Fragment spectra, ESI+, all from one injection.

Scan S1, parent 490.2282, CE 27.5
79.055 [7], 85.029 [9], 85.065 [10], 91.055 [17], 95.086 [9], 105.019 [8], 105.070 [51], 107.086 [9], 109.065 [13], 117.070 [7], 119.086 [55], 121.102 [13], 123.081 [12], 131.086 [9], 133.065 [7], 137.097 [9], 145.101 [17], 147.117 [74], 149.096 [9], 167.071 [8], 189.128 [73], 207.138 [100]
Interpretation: Likely formula C22H32O11 ([M+NH4]+, ion C22H36NO11+). Estimated probability 0.96.
Peaks: m/z 79.055 C6H7+; m/z 85.029 C4H5O2+; m/z 85.065 C5H9O+; m/z 91.055 C7H7+; m/z 95.086 C7H11+; m/z 105.019 C3H5O4+; m/z 105.070 C8H9+; m/z 107.086 C8H11+; m/z 109.065 C7H9O+; m/z 117.070 C9H9+; m/z 119.086 C9H11+; m/z 121.102 C9H13+; m/z 123.081 C8H11O+; m/z 131.086 C10H11+; m/z 133.065 C9H9O+; m/z 137.097 C9H13O+; m/z 145.101 C11H13+; m/z 147.117 C11H15+; m/z 149.096 C10H13O+; m/z 167.071 C9H11O3+; m/z 189.128 C13H17O+; m/z 207.138 C13H19O2+

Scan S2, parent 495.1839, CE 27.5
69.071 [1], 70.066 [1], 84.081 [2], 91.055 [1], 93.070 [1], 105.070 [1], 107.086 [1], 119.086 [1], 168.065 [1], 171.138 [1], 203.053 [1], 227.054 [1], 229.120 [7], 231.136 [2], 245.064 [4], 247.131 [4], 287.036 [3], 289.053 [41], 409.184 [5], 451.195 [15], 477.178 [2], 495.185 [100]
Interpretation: Likely formula C22H32O11 ([M+Na]+, ion C22H32NaO11+). Estimated probability 0.95.
Peaks: m/z 229.120 C13H18NaO2+; m/z 231.136 C13H20NaO2+; m/z 245.064 C8H14NaO7+; m/z 247.131 C13H20NaO3+; m/z 289.053 C9H14NaO9+; m/z 409.184 C19H30NaO8+ loss of C3H2O3; m/z 451.195 C21H32NaO9+ loss of CO2; m/z 495.185 C22H32NaO11+ precursor

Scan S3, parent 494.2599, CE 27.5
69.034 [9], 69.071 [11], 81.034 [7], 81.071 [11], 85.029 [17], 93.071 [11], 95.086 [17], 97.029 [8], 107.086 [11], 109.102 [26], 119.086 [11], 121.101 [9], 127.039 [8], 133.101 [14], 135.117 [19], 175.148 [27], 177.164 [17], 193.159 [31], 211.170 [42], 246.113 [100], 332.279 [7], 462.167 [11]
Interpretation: Ion formula C22H40NO11+; adduct and structure open. Estimated probability 0.97.
Peaks: m/z 69.034 C4H5O+; m/z 69.071 C5H9+; m/z 81.034 C5H5O+; m/z 81.071 C6H9+; m/z 85.029 C4H5O2+; m/z 93.071 C7H9+; m/z 95.086 C7H11+; m/z 97.029 C5H5O2+; m/z 107.086 C8H11+; m/z 109.102 C8H13+; m/z 119.086 C9H11+; m/z 121.101 C9H13+; m/z 127.039 C6H7O3+; m/z 133.101 C10H13+; m/z 135.117 C10H15+; m/z 175.148 C13H19+; m/z 177.164 C13H21+; m/z 193.159 C13H21O+; m/z 211.170 C13H23O2+; m/z 246.113 C14H16NO3+; m/z 332.279 C18H38NO4+

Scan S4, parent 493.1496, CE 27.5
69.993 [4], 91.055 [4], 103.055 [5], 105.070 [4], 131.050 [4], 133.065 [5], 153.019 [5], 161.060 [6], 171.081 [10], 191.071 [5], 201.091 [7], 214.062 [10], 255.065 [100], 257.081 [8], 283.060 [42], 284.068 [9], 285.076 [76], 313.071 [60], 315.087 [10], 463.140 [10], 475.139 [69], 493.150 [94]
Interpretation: Ion formula C27H25O9+; adduct and structure open. Estimated probability 1.00.
Peaks: m/z 103.055 C8H7+; m/z 131.050 C9H7O+; m/z 133.065 C9H9O+; m/z 153.019 C7H5O4+; m/z 161.060 C10H9O2+; m/z 171.081 C12H11O+; m/z 191.071 C11H11O3+; m/z 201.091 C13H13O2+; m/z 255.065 C15H11O4+; m/z 257.081 C15H13O4+; m/z 283.060 C16H11O5+; m/z 285.076 C16H13O5+; m/z 313.071 C17H13O6+; m/z 315.087 C17H15O6+; m/z 463.140 C26H23O8+ loss of CH2O; m/z 475.139 C27H23O8+ loss of H2O; m/z 493.150 C27H25O9+ precursor

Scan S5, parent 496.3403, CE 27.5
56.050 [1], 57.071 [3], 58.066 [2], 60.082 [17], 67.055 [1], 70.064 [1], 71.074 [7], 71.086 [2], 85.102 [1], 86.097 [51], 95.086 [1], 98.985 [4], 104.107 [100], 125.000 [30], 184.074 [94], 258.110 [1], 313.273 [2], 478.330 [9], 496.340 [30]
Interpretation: lysophosphatidylcholine; LPC 16:0; C24H50NO7P; [M+H]+.
Peaks: m/z 60.082 C3H10N+; m/z 86.097 C5H12N+; m/z 98.985 H4O4P+; m/z 104.107 C5H14NO+; m/z 125.000 C2H6O4P+; m/z 184.074 C5H15NO4P+; m/z 478.330 C24H49NO6P+ loss of H2O; m/z 496.340 C24H51NO7P+ precursor

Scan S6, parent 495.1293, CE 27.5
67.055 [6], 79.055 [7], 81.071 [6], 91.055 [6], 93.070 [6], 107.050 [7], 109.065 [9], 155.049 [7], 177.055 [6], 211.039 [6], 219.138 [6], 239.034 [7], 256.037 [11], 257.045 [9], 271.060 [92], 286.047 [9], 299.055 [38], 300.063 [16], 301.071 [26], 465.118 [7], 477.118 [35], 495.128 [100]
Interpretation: Best ion formula, uncertain: C26H23O10+. Estimated probability 0.89.
Peaks: m/z 67.055 C5H7+; m/z 79.055 C6H7+; m/z 81.071 C6H9+; m/z 91.055 C7H7+; m/z 93.070 C7H9+; m/z 107.050 C7H7O+; m/z 109.065 C7H9O+; m/z 155.049 C11H7O+; m/z 177.055 C10H9O3+; m/z 211.039 C13H7O3+; m/z 256.037 C14H8O5+•; m/z 257.045 C14H9O5+; m/z 271.060 C15H11O5+; m/z 299.055 C16H11O6+; m/z 300.063 C16H12O6+•; m/z 301.071 C16H13O6+; m/z 465.118 C25H21O9+ loss of CH2O; m/z 477.118 C26H21O9+ loss of H2O; m/z 495.128 C26H23O10+ precursor

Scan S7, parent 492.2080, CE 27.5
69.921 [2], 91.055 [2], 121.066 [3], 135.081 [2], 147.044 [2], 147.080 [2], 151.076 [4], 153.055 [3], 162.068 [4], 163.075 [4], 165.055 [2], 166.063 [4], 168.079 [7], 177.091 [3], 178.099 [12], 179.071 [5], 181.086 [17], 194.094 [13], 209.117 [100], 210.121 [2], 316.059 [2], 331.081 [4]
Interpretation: C21H34NO12+ fits the precursor and fragments; [M+NH4]+ of C21H30O12. Structure not assigned.
Peaks: m/z 163.075 C10H11O2+; m/z 178.099 C11H14O2+•; m/z 179.071 C10H11O3+; m/z 181.086 C10H13O3+; m/z 194.094 C11H14O3+•; m/z 209.117 C12H17O3+

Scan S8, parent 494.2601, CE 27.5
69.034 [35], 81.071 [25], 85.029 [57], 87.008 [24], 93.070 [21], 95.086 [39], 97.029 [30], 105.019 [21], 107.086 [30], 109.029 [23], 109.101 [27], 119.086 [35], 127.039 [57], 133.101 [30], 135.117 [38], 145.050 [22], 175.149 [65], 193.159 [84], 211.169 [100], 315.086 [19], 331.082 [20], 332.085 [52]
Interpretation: Likely formula C22H36O11 ([M+NH4]+, ion C22H40NO11+). Estimated probability 0.96.
Peaks: m/z 69.034 C4H5O+; m/z 81.071 C6H9+; m/z 85.029 C4H5O2+; m/z 87.008 C3H3O3+; m/z 93.070 C7H9+; m/z 95.086 C7H11+; m/z 97.029 C5H5O2+; m/z 105.019 C3H5O4+; m/z 107.086 C8H11+; m/z 109.029 C6H5O2+; m/z 109.101 C8H13+; m/z 119.086 C9H11+; m/z 127.039 C6H7O3+; m/z 133.101 C10H13+; m/z 135.117 C10H15+; m/z 145.050 C6H9O4+; m/z 175.149 C13H19+; m/z 193.159 C13H21O+; m/z 211.169 C13H23O2+

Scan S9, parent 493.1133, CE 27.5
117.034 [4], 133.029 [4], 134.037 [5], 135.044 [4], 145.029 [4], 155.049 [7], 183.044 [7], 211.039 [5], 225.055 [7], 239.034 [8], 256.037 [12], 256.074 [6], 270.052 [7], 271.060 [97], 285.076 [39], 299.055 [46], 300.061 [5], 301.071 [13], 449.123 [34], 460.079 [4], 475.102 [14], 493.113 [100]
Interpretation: Best ion formula, uncertain: C26H21O10+. Estimated probability 0.89.
Peaks: m/z 117.034 C8H5O+; m/z 145.029 C9H5O2+; m/z 155.049 C11H7O+; m/z 183.044 C12H7O2+; m/z 211.039 C13H7O3+; m/z 225.055 C14H9O3+; m/z 256.037 C14H8O5+•; m/z 271.060 C15H11O5+; m/z 285.076 C16H13O5+; m/z 299.055 C16H11O6+; m/z 301.071 C16H13O6+; m/z 449.123 C25H21O8+ loss of CO2; m/z 475.102 C26H19O9+ loss of H2O; m/z 493.113 C26H21O10+ precursor

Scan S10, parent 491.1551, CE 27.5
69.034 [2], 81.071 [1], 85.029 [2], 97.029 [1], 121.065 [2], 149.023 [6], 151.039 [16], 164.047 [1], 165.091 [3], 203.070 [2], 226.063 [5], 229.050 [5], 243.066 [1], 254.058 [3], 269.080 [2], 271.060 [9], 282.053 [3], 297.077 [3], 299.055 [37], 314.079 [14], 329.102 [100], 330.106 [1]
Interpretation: Likely formula C24H26O11 ([M+H]+, ion C24H27O11+). Estimated probability 0.95.
Peaks: m/z 149.023 C8H5O3+; m/z 151.039 C8H7O3+; m/z 229.050 C13H9O4+; m/z 271.060 C15H11O5+; m/z 299.055 C16H11O6+; m/z 314.079 C17H14O6+•; m/z 329.102 C18H17O6+

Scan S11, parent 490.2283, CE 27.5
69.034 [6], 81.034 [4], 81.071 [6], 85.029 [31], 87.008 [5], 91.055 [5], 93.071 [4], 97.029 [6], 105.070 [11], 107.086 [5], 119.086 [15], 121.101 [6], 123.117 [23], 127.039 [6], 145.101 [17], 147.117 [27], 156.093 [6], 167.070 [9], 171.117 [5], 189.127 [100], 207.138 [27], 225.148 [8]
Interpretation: Likely formula C22H32O11 ([M+NH4]+, ion C22H36NO11+). Estimated probability 0.96.
Peaks: m/z 69.034 C4H5O+; m/z 81.071 C6H9+; m/z 85.029 C4H5O2+; m/z 87.008 C3H3O3+; m/z 91.055 C7H7+; m/z 97.029 C5H5O2+; m/z 105.070 C8H9+; m/z 107.086 C8H11+; m/z 119.086 C9H11+; m/z 121.101 C9H13+; m/z 123.117 C9H15+; m/z 127.039 C6H7O3+; m/z 145.101 C11H13+; m/z 147.117 C11H15+; m/z 167.070 C9H11O3+; m/z 171.117 C13H15+; m/z 189.127 C13H17O+; m/z 207.138 C13H19O2+; m/z 225.148 C13H21O3+

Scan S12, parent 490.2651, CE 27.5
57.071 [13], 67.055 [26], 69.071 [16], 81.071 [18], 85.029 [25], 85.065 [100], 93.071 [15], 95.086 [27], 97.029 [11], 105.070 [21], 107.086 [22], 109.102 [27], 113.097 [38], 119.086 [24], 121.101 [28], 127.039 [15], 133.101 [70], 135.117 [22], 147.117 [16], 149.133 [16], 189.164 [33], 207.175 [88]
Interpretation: Likely formula C23H36O10 ([M+NH4]+, ion C23H40NO10+). Estimated probability 0.97.
Peaks: m/z 57.071 C4H9+; m/z 67.055 C5H7+; m/z 69.071 C5H9+; m/z 81.071 C6H9+; m/z 85.029 C4H5O2+; m/z 85.065 C5H9O+; m/z 93.071 C7H9+; m/z 95.086 C7H11+; m/z 97.029 C5H5O2+; m/z 105.070 C8H9+; m/z 107.086 C8H11+; m/z 109.102 C8H13+; m/z 113.097 C7H13O+; m/z 119.086 C9H11+; m/z 121.101 C9H13+; m/z 127.039 C6H7O3+; m/z 133.101 C10H13+; m/z 135.117 C10H15+; m/z 147.117 C11H15+; m/z 149.133 C11H17+; m/z 189.164 C14H21+; m/z 207.175 C14H23O+

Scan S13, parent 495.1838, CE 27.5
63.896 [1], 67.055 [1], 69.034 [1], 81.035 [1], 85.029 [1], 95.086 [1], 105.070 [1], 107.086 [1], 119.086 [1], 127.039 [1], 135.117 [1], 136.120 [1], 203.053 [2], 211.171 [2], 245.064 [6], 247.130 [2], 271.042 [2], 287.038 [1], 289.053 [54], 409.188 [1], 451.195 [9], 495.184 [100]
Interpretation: Likely formula C22H32O11 ([M+Na]+, ion C22H32NaO11+). Estimated probability 0.95.
Peaks: m/z 203.053 C6H12NaO6+; m/z 245.064 C8H14NaO7+; m/z 289.053 C9H14NaO9+; m/z 451.195 C21H32NaO9+ loss of CO2; m/z 495.184 C22H32NaO11+ precursor

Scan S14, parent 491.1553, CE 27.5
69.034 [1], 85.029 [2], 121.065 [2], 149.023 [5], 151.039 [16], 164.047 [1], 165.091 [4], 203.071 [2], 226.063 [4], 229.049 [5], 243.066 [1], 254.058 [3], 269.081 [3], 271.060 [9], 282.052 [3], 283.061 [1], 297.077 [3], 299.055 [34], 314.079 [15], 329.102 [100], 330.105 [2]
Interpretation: Likely formula C24H26O11 ([M+H]+, ion C24H27O11+). Estimated probability 0.96.
Peaks: m/z 149.023 C8H5O3+; m/z 151.039 C8H7O3+; m/z 165.091 C10H13O2+; m/z 229.049 C13H9O4+; m/z 271.060 C15H11O5+; m/z 299.055 C16H11O6+; m/z 314.079 C17H14O6+•; m/z 329.102 C18H17O6+

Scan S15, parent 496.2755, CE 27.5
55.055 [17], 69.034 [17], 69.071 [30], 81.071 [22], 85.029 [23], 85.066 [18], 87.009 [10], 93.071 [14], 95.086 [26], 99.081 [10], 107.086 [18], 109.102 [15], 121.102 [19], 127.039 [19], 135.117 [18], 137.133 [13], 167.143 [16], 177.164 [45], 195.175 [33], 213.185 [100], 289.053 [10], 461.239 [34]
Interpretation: Likely formula C22H38O11 ([M+NH4]+, ion C22H42NO11+). Estimated probability 0.97.
Peaks: m/z 55.055 C4H7+; m/z 69.034 C4H5O+; m/z 69.071 C5H9+; m/z 81.071 C6H9+; m/z 85.029 C4H5O2+; m/z 85.066 C5H9O+; m/z 87.009 C3H3O3+; m/z 93.071 C7H9+; m/z 95.086 C7H11+; m/z 99.081 C6H11O+; m/z 107.086 C8H11+; m/z 109.102 C8H13+; m/z 121.102 C9H13+; m/z 127.039 C6H7O3+; m/z 135.117 C10H15+; m/z 137.133 C10H17+; m/z 167.143 C11H19O+; m/z 177.164 C13H21+; m/z 195.175 C13H23O+; m/z 213.185 C13H25O2+; m/z 461.239 C22H37O10+ loss of H2O + NH3

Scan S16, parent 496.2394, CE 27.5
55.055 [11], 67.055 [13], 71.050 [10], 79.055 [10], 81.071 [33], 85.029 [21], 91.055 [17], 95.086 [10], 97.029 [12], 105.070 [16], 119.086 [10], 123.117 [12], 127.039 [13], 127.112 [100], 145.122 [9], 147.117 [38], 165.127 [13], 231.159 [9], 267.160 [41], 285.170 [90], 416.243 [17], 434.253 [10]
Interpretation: Likely formula C21H34O12 ([M+NH4]+, ion C21H38NO12+). Estimated probability 0.92.
Peaks: m/z 55.055 C4H7+; m/z 67.055 C5H7+; m/z 71.050 C4H7O+; m/z 79.055 C6H7+; m/z 81.071 C6H9+; m/z 85.029 C4H5O2+; m/z 91.055 C7H7+; m/z 95.086 C7H11+; m/z 97.029 C5H5O2+; m/z 105.070 C8H9+; m/z 119.086 C9H11+; m/z 123.117 C9H15+; m/z 127.039 C6H7O3+; m/z 127.112 C8H15O+; m/z 145.122 C8H17O2+; m/z 147.117 C11H15+; m/z 165.127 C11H17O+; m/z 231.159 C12H23O4+; m/z 267.160 C15H23O4+; m/z 285.170 C15H25O5+

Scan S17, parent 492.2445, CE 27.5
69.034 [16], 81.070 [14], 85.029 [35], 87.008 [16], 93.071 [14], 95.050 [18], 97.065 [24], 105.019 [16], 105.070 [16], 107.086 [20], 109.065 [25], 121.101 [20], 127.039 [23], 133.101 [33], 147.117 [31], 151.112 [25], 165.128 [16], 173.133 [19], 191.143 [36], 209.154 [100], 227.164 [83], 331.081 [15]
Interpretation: Likely formula C22H34O11 ([M+NH4]+, ion C22H38NO11+). Estimated probability 0.97.
Peaks: m/z 69.034 C4H5O+; m/z 81.070 C6H9+; m/z 85.029 C4H5O2+; m/z 87.008 C3H3O3+; m/z 93.071 C7H9+; m/z 95.050 C6H7O+; m/z 97.065 C6H9O+; m/z 105.019 C3H5O4+; m/z 105.070 C8H9+; m/z 107.086 C8H11+; m/z 109.065 C7H9O+; m/z 121.101 C9H13+; m/z 127.039 C6H7O3+; m/z 133.101 C10H13+; m/z 147.117 C11H15+; m/z 151.112 C10H15O+; m/z 165.128 C11H17O+; m/z 173.133 C13H17+; m/z 191.143 C13H19O+; m/z 209.154 C13H21O2+; m/z 227.164 C13H23O3+

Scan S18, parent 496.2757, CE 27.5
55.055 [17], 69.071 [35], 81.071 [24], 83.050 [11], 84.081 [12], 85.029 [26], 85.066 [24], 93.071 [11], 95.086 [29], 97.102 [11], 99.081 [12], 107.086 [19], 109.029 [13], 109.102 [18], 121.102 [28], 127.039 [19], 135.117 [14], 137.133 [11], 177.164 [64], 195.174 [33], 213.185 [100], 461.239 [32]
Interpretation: Likely formula C22H38O11 ([M+NH4]+, ion C22H42NO11+). Estimated probability 0.97.
Peaks: m/z 55.055 C4H7+; m/z 69.071 C5H9+; m/z 81.071 C6H9+; m/z 83.050 C5H7O+; m/z 85.029 C4H5O2+; m/z 85.066 C5H9O+; m/z 93.071 C7H9+; m/z 95.086 C7H11+; m/z 97.102 C7H13+; m/z 99.081 C6H11O+; m/z 107.086 C8H11+; m/z 109.029 C6H5O2+; m/z 109.102 C8H13+; m/z 121.102 C9H13+; m/z 127.039 C6H7O3+; m/z 135.117 C10H15+; m/z 137.133 C10H17+; m/z 177.164 C13H21+; m/z 195.174 C13H23O+; m/z 213.185 C13H25O2+; m/z 461.239 C22H37O10+ loss of H2O + NH3

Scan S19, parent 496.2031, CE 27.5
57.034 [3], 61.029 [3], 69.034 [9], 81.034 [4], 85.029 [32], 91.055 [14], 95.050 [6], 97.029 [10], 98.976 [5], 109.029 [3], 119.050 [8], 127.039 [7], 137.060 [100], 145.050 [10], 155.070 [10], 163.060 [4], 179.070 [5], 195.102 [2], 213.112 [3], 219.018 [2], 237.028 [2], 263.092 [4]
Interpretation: Likely formula C20H30O13 ([M+NH4]+, ion C20H34NO13+). Estimated probability 0.95.
Peaks: m/z 69.034 C4H5O+; m/z 85.029 C4H5O2+; m/z 91.055 C7H7+; m/z 95.050 C6H7O+; m/z 97.029 C5H5O2+; m/z 119.050 C8H7O+; m/z 127.039 C6H7O3+; m/z 137.060 C8H9O2+; m/z 145.050 C6H9O4+; m/z 155.070 C8H11O3+; m/z 179.070 C10H11O3+; m/z 263.092 C14H15O5+

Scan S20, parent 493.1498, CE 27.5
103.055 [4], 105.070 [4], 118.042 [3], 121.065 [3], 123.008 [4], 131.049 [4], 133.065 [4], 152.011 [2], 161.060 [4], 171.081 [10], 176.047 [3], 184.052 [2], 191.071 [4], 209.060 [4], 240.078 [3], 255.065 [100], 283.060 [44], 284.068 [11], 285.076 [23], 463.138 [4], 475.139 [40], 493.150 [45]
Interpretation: Ion formula C27H25O9+; adduct and structure open. Estimated probability 1.00.
Peaks: m/z 105.070 C8H9+; m/z 161.060 C10H9O2+; m/z 171.081 C12H11O+; m/z 191.071 C11H11O3+; m/z 209.060 C14H9O2+; m/z 255.065 C15H11O4+; m/z 283.060 C16H11O5+; m/z 284.068 C16H12O5+•; m/z 285.076 C16H13O5+; m/z 463.138 C26H23O8+ loss of CH2O; m/z 475.139 C27H23O8+ loss of H2O; m/z 493.150 C27H25O9+ precursor

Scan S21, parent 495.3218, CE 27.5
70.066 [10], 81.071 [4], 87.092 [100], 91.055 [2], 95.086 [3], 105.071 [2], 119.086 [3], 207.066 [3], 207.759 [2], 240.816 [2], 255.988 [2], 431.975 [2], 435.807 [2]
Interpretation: No confident match or formula.

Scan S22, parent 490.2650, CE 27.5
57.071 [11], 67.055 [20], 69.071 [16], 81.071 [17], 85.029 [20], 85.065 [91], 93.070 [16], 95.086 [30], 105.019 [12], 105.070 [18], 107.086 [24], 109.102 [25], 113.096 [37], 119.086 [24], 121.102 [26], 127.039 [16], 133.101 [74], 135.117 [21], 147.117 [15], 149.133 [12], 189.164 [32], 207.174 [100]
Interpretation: Likely formula C23H36O10 ([M+NH4]+, ion C23H40NO10+). Estimated probability 0.97.
Peaks: m/z 57.071 C4H9+; m/z 67.055 C5H7+; m/z 69.071 C5H9+; m/z 81.071 C6H9+; m/z 85.029 C4H5O2+; m/z 85.065 C5H9O+; m/z 93.070 C7H9+; m/z 95.086 C7H11+; m/z 105.019 C3H5O4+; m/z 105.070 C8H9+; m/z 107.086 C8H11+; m/z 109.102 C8H13+; m/z 113.096 C7H13O+; m/z 119.086 C9H11+; m/z 121.102 C9H13+; m/z 127.039 C6H7O3+; m/z 133.101 C10H13+; m/z 135.117 C10H15+; m/z 147.117 C11H15+; m/z 149.133 C11H17+; m/z 189.164 C14H21+; m/z 207.174 C14H23O+

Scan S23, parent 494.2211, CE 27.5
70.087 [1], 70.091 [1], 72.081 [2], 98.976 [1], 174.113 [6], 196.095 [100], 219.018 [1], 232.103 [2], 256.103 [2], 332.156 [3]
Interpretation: Unassigned.

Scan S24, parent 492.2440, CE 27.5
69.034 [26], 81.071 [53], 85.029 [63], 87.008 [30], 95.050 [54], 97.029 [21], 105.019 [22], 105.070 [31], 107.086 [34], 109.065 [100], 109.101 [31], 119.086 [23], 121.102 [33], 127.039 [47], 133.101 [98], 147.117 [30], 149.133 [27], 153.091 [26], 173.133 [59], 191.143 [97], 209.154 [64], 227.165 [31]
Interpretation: Likely formula C22H34O11 ([M+NH4]+, ion C22H38NO11+). Estimated probability 0.99.
Peaks: m/z 69.034 C4H5O+; m/z 81.071 C6H9+; m/z 85.029 C4H5O2+; m/z 87.008 C3H3O3+; m/z 95.050 C6H7O+; m/z 97.029 C5H5O2+; m/z 105.019 C3H5O4+; m/z 105.070 C8H9+; m/z 107.086 C8H11+; m/z 109.065 C7H9O+; m/z 109.101 C8H13+; m/z 119.086 C9H11+; m/z 121.102 C9H13+; m/z 127.039 C6H7O3+; m/z 133.101 C10H13+; m/z 147.117 C11H15+; m/z 149.133 C11H17+; m/z 153.091 C9H13O2+; m/z 173.133 C13H17+; m/z 191.143 C13H19O+; m/z 209.154 C13H21O2+; m/z 227.165 C13H23O3+

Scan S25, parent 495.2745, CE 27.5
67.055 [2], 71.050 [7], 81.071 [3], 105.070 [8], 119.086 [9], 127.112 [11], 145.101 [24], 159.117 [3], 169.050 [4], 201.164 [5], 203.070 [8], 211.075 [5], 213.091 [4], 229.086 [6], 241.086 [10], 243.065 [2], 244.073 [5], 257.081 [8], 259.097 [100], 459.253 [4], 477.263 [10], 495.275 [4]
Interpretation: Ion formula C30H39O6+; adduct and structure open. Estimated probability 0.99.
Peaks: m/z 71.050 C4H7O+; m/z 105.070 C8H9+; m/z 119.086 C9H11+; m/z 127.112 C8H15O+; m/z 145.101 C11H13+; m/z 201.164 C15H21+; m/z 203.070 C12H11O3+; m/z 211.075 C14H11O2+; m/z 213.091 C14H13O2+; m/z 229.086 C14H13O3+; m/z 241.086 C15H13O3+; m/z 257.081 C15H13O4+; m/z 259.097 C15H15O4+; m/z 477.263 C30H37O5+ loss of H2O; m/z 495.275 C30H39O6+ precursor

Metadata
Species named by the depositors: Amorpha fruticosa
MS platform: Q Exactive
Data set: Reference metabolome of Amorpha fruticosa, several tissues, redundant spectra removed
